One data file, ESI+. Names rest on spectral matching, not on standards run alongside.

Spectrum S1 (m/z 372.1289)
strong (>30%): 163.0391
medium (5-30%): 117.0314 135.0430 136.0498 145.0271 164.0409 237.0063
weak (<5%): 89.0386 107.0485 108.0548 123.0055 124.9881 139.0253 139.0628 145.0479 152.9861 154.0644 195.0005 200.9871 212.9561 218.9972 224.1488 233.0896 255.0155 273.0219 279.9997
Likely formula C16H18O9 ([M+NH4]+, ion C16H22NO9+). RT = 141 s.
Chance of each structure for C16H18O9 [M+NH4]+: 10% Chlorogenic Acid, O=C(C=Cc1ccc(O)c(O)c1)OC1CC(O)(C(=O)O)CC(O)C1O | 90% something else
Peak formulas, by exact mass: 107.0485 C7H7O+ | 135.0430 C8H7O2+ | 145.0271 C9H5O2+ | 163.0391 C9H7O3+

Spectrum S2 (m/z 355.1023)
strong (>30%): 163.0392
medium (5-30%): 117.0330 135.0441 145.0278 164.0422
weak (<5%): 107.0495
Chlorogenic Acid, C16H18O9, [M+H]+, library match (level 2). SMILES O=C(C=Cc1ccc(O)c(O)c1)OC1CC(O)(C(=O)O)CC(O)C1O Alternative with the same formula: Cryptochlorogenic acid (O=C(C=Cc1ccc(O)c(O)c1)OC1C(O)CC(O)(C(=O)O)CC1O). RT = 139 s.
Peak formulas, by exact mass: 107.0495 C7H7O+ | 117.0330 C8H5O+ | 135.0441 C8H7O2+ | 145.0278 C9H5O2+ | 163.0392 C9H7O3+

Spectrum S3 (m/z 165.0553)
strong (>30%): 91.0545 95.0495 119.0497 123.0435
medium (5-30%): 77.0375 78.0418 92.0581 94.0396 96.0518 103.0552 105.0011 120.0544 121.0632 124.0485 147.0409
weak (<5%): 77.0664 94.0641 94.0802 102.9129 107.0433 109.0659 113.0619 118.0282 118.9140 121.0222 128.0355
The ion is C9H9O3+. RT = 28 s.
Peak formulas, by exact mass: 77.0375 C6H5+ (C3H4O3 lost) | 91.0545 C7H7+ (C2H2O3 lost) | 95.0495 C6H7O+ (C3H2O2 lost) | 103.0552 C8H7+ (CH2O3 lost) | 119.0497 C8H7O+ (CH2O2 lost) | 123.0435 C7H7O2+ (C2H2O lost)

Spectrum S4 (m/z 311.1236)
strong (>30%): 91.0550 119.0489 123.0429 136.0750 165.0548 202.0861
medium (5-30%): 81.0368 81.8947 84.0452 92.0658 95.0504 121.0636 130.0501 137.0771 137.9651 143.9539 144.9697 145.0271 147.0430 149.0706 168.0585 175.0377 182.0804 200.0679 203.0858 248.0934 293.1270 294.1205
Tentative: Glutamyltyrosine (C14H18N2O6, [M+H]+), NC(CCC(=O)NC(Cc1ccc(O)cc1)C(=O)O)C(=O)O, or a close isomer. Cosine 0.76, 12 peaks. RT = 70 s.
Peak formulas, by exact mass: 84.0452 C4H6NO+ | 91.0550 C7H7+ | 95.0504 C6H7O+ | 119.0489 C8H7O+ | 123.0429 C7H7O2+ | 130.0501 C5H8NO3+ | 136.0750 C8H10NO+ | 147.0430 C9H7O2+ | 165.0548 C9H9O3+ | 182.0804 C9H12NO3+ | 202.0861 C12H12NO2+ | 248.0934 C13H14NO4+ (CH5NO2 lost)

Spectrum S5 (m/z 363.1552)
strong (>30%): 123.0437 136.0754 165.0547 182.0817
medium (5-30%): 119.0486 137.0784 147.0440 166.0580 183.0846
The ion is C18H23N2O6+. RT = 30 s.
Peak formulas, by exact mass: 119.0486 C8H7O+ | 123.0437 C7H7O2+ | 136.0754 C8H10NO+ | 147.0440 C9H7O2+ | 165.0547 C9H9O3+ | 182.0817 C9H12NO3+

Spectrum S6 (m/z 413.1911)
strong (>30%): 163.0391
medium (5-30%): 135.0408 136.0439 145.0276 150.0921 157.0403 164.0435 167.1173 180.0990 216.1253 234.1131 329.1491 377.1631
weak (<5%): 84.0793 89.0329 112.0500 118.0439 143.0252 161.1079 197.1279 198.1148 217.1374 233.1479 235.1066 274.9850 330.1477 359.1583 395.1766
Likely formula C19H28N2O8 ([M+H]+, ion C19H29N2O8+). RT = 131 s.
Chance of each structure for C19H28N2O8 [M+H]+: 18% O=C(C=Cc1ccc(O)c(O)c1)NCCCCNCC(=O)C(O)C(O)C(O)CO (in silico) | 82% something else
Peak formulas, by exact mass: 135.0408 C3H7N2O4+ | 145.0276 C9H5O2+ | 150.0921 C9H12NO+ | 157.0403 C9H5N2O+ | 163.0391 C9H7O3+ | 167.1173 C9H15N2O+ | 197.1279 C10H17N2O2+ | 234.1131 C13H16NO3+ | 235.1066 C12H15N2O3+ | 329.1491 C18H21N2O4+ (CH8O4 lost) | 359.1583 C19H23N2O5+ (3 H2O lost)

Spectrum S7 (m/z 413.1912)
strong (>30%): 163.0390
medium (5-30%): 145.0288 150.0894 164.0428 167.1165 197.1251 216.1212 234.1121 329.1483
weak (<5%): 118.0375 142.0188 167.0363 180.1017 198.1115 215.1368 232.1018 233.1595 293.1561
Likely formula C19H28N2O8 ([M+H]+, ion C19H29N2O8+). Likely class: Cinnamic acids and derivatives. RT = 130 s.
Chance of each structure for C19H28N2O8 [M+H]+: 18% O=C(C=Cc1ccc(O)c(O)c1)NCCCCNCC(=O)C(O)C(O)C(O)CO (in silico) | 82% something else
Peak formulas, by exact mass: 145.0288 C9H5O2+ | 163.0390 C9H7O3+ | 167.1165 C9H15N2O+ | 198.1115 C10H16NO3+ | 216.1212 C10H18NO4+ | 234.1121 C13H16NO3+ | 329.1483 C18H21N2O4+ (CH8O4 lost)

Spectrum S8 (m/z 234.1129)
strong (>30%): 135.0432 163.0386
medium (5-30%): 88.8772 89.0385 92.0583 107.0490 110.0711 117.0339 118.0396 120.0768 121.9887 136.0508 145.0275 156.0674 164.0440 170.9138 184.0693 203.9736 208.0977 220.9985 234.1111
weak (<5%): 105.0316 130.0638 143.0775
The ion is C13H16NO3+. RT = 99 s.
Peak formulas, by exact mass: 89.0385 C7H5+ | 107.0490 C7H7O+ | 117.0339 C8H5O+ | 130.0638 C9H8N+ | 135.0432 C8H7O2+ (C5H9NO lost) | 145.0275 C9H5O2+ (C4H11NO lost) | 163.0386 C9H7O3+ (C4H9N lost) | 208.0977 C11H14NO3+ (C2H2 lost) | 234.1111 C13H16NO3+ precursor

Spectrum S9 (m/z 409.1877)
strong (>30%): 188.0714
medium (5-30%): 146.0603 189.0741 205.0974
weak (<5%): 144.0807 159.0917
The ion is C22H25N4O4+. Likely class: Indoles and derivatives. RT = 101 s.
Chance of each structure for C11H12N2O2 [2M+H]+: 30% Tryptophan, NC(Cc1c[nH]c2ccccc12)C(=O)O | 70% something else
Peak formulas, by exact mass: 144.0807 C10H10N+ | 146.0603 C9H8NO+ | 159.0917 C10H11N2+ | 188.0714 C11H10NO2+ | 205.0974 C11H13N2O2+

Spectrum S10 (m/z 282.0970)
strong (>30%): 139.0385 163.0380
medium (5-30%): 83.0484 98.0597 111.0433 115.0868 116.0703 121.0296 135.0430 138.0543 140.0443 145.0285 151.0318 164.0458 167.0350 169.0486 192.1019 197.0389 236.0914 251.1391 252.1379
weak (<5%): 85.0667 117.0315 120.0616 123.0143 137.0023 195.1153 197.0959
Likely formula C13H15NO6 ([M+H]+, ion C13H16NO6+). RT = 59 s.
Peak formulas, by exact mass: 83.0484 C5H7O+ | 98.0597 C5H8NO+ | 111.0433 C6H7O2+ | 116.0703 C5H10NO2+ | 121.0296 C7H5O2+ | 135.0430 C8H7O2+ | 138.0543 C7H8NO2+ | 139.0385 C7H7O3+ | 145.0285 C9H5O2+ | 163.0380 C9H7O3+ | 167.0350 C8H7O4+ | 169.0486 C8H9O4+ | 192.1019 C11H14NO2+ (C2H2O4 lost) | 236.0914 C12H14NO4+ (CH2O2 lost)

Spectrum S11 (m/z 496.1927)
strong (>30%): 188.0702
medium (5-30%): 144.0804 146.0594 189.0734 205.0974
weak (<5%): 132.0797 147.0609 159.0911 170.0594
The ion is C22H30N3O10+. Likely class: Carboxylic acids and derivatives. RT = 104 s.
Peak formulas, by exact mass: 132.0797 C9H10N+ | 144.0804 C10H10N+ | 146.0594 C9H8NO+ | 159.0911 C10H11N2+ | 188.0702 C11H10NO2+ | 205.0974 C11H13N2O2+

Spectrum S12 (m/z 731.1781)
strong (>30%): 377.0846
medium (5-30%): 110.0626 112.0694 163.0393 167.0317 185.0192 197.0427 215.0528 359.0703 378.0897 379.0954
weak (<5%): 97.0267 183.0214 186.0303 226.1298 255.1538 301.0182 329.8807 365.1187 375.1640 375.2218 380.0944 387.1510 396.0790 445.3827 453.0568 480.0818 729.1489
The ion is C32H36NaO18+. Likely class: Organooxygen compounds. RT = 149 s.
Peak formulas, by exact mass: 163.0393 C9H7O3+ | 167.0317 C6H8NaO4+ | 215.0528 C7H12NaO6+ | 387.1510 C14H27O12+

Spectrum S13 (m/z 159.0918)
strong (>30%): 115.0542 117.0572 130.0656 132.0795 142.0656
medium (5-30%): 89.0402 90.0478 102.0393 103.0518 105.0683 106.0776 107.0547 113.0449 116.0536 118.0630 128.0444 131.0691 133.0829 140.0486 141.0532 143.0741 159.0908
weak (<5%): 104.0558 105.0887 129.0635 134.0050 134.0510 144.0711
Likely formula C10H10N2 ([M+H]+, ion C10H11N2+). RT = 101 s.
Chance of each structure for C10H10N2 [M+H]+: 39% 1,2,3,4-tetrahydropyrrolo[2,3-b]indole, c1ccc2c3c([nH]c2c1)NCC3 | 10% 3-(aziridin-2-yl)-1H-indole, c1ccc2c(C3CN3)c[nH]c2c1 | 6% 2-(1H-indol-3-yl)ethanimine, N=CCc1c[nH]c2ccccc12 | 45% something else
Peak formulas, by exact mass: 115.0542 C9H7+ (CH4N2 lost) | 130.0656 C9H8N+ (CH3N lost) | 132.0795 C9H10N+ (HCN lost) | 142.0656 C10H8N+ (NH3 lost) | 159.0908 C10H11N2+ precursor

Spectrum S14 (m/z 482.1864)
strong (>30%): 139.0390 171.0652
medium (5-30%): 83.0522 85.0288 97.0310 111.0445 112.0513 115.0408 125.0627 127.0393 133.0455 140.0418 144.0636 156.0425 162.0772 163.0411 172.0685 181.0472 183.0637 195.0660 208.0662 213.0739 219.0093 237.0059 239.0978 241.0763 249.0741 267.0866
Likely formula C19H28O13 ([M+NH4]+, ion C19H32NO13+). Another ion of the same compound would help confirm this. RT = 152 s.
Peak formulas, by exact mass: 85.0288 C4H5O2+ | 111.0445 C6H7O2+ | 127.0393 C6H7O3+ | 139.0390 C7H7O3+ | 162.0772 C6H12NO4+ | 171.0652 C8H11O4+ | 183.0637 C9H11O4+ | 195.0660 C10H11O4+ | 213.0739 C10H13O5+ | 249.0741 C13H13O5+

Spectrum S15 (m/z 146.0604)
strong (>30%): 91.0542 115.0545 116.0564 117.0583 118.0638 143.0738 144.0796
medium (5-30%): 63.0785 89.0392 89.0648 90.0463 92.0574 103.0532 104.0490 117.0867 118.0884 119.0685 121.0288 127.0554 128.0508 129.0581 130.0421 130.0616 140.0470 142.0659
The ion is C9H8NO+. Likely class: Indoles and derivatives. May be an in-source fragment. RT = 101 s.
Peak formulas, by exact mass: 89.0392 C7H5+ (C2H3NO lost) | 91.0542 C7H7+ (C2HNO lost) | 103.0532 C8H7+ (HNCO lost) | 104.0490 C7H6N+ (C2H2O lost) | 118.0638 C8H8N+ (CO lost)

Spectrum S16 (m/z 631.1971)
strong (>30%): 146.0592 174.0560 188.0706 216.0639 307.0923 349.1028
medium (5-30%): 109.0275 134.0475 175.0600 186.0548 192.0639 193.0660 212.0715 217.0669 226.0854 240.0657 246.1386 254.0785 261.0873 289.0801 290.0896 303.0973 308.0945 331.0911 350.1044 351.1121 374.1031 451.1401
Likely formula C26H34N2O16 ([M+H]+, ion C26H35N2O16+). RT = 131 s.
Chance of each structure for C26H34N2O16 [M+H]+: 10% O=C(O)CC(NC(=O)CC1C(=O)N(C2OC(CO)C(OC3OC(CO)C(O)C(O)C3O)C(O)C2O)c2ccccc21)C(=O)O | 3% O=C(O)CC(NC(=O)Cc1cn(C2OC(CO)C(O)C(O)C2OC2OC(CO)C(O)C(O)C2O)c2cccc(O)c12)C(=O)O (in silico) | 87% something else
Peak formulas, by exact mass: 109.0275 C6H5O2+ | 146.0592 C9H8NO+ | 174.0560 C10H8NO2+ | 186.0548 C11H8NO2+ | 188.0706 C11H10NO2+ | 192.0639 C10H10NO3+ | 193.0660 C14H9O+ | 212.0715 C13H10NO2+ | 216.0639 C12H10NO3+ | 226.0854 C14H12NO2+ | 240.0657 C14H10NO3+ | 261.0873 C13H13N2O4+ | 289.0801 C14H13N2O5+ | 303.0973 C15H15N2O5+ | 307.0923 C14H15N2O6+ | 331.0911 C16H15N2O6+ | 349.1028 C16H17N2O7+ | 351.1121 C10H23O13+

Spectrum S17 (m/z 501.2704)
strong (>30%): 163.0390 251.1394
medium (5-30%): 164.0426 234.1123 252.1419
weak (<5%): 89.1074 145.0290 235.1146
The ion is C26H37N4O6+. Likely class: Cinnamic acids and derivatives. RT = 97 s.
Peak formulas, by exact mass: 163.0390 C9H7O3+ | 234.1123 C13H16NO3+ | 251.1394 C13H19N2O3+

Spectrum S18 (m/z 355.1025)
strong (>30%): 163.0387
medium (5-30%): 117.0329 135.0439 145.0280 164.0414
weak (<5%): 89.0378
Chlorogenic Acid, C16H18O9, [M+H]+, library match (level 2). SMILES O=C(C=Cc1ccc(O)c(O)c1)OC1CC(O)(C(=O)O)CC(O)C1O The isomer Cryptochlorogenic acid (O=C(C=Cc1ccc(O)c(O)c1)OC1C(O)CC(O)(C(=O)O)CC1O) fits about as well. RT = 152 s.
Peak formulas, by exact mass: 89.0378 C7H5+ | 117.0329 C8H5O+ | 135.0439 C8H7O2+ | 145.0280 C9H5O2+ | 163.0387 C9H7O3+

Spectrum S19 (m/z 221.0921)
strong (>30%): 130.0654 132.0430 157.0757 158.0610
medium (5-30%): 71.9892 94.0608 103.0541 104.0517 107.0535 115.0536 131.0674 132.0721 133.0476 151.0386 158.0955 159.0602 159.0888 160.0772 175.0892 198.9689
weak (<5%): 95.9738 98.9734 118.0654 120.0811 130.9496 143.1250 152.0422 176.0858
Likely formula C11H12N2O3 ([M+H]+, ion C11H13N2O3+). Likely class: Indoles and derivatives. RT = 66 s.
Chance of each structure for C11H12N2O3 [M+H]+: 39% Oxindolylalanine, NC(CC1C(=O)Nc2ccccc21)C(=O)O | 5% 2-amino-3-(3-hydroxyindol-3-yl)propanoic acid, NC(CC1(O)C=Nc2ccccc21)C(=O)O | 4% 2-(3-amino-2-oxo-3,4-dihydro-1H-quinolin-4-yl)acetic acid, NC1C(=O)Nc2ccccc2C1CC(=O)O | 3% NC1CC2(O)C(O)c3ccccc3N2C1=O (in silico) | 49% something else
Peak formulas, by exact mass: 103.0541 C8H7+ | 115.0536 C9H7+ | 118.0654 C8H8N+ | 120.0811 C8H10N+ | 130.0654 C9H8N+ (C2H5NO3 lost) | 132.0430 C8H6NO+ (C3H7NO2 lost) | 151.0386 C8H7O3+ (C3H6N2 lost) | 157.0757 C10H9N2+ (CH2O2 + H2O lost) | 158.0610 C10H8NO+ (CH5NO2 lost)

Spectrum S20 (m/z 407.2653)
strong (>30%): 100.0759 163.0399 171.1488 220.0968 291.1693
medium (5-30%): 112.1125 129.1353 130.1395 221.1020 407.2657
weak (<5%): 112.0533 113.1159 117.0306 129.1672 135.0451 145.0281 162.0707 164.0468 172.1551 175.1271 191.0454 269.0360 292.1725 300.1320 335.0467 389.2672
Likely formula C21H34N4O4 ([M+H]+, ion C21H35N4O4+). RT = 86 s.
Peak formulas, by exact mass: 100.0759 C5H10NO+ | 112.1125 C7H14N+ | 135.0451 C8H7O2+ | 145.0281 C9H5O2+ | 163.0399 C9H7O3+ | 171.1488 C9H19N2O+ | 220.0968 C12H14NO3+ | 291.1693 C16H23N2O3+ | 407.2657 C21H35N4O4+ precursor

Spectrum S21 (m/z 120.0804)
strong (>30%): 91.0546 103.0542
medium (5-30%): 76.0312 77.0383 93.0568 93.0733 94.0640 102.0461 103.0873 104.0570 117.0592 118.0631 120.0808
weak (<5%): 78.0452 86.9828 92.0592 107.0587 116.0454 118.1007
The ion is C8H10N+. RT = 47 s.
Peak formulas, by exact mass: 77.0383 C6H5+ (C2H5N lost) | 91.0546 C7H7+ (CH3N lost) | 94.0640 C6H8N+ (C2H2 lost) | 103.0542 C8H7+ (NH3 lost) | 120.0808 C8H10N+ precursor

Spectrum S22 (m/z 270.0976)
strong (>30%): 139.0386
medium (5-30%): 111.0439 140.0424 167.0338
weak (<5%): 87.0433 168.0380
The ion is C12H16NO6+. Likely class: Carboxylic acids and derivatives. RT = 67 s.
Peak formulas, by exact mass: 111.0439 C6H7O2+ | 139.0386 C7H7O3+ | 167.0338 C8H7O4+

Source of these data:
Source: Solanum tuberosum
Instrument: maXis Impact
Material: potato tuber
Flesh color: Purple
Strain: Purple Majesty
Treatment: Microwaved
Method: C18 reversed-phase, positive polarity, maXis Impact
Dataset: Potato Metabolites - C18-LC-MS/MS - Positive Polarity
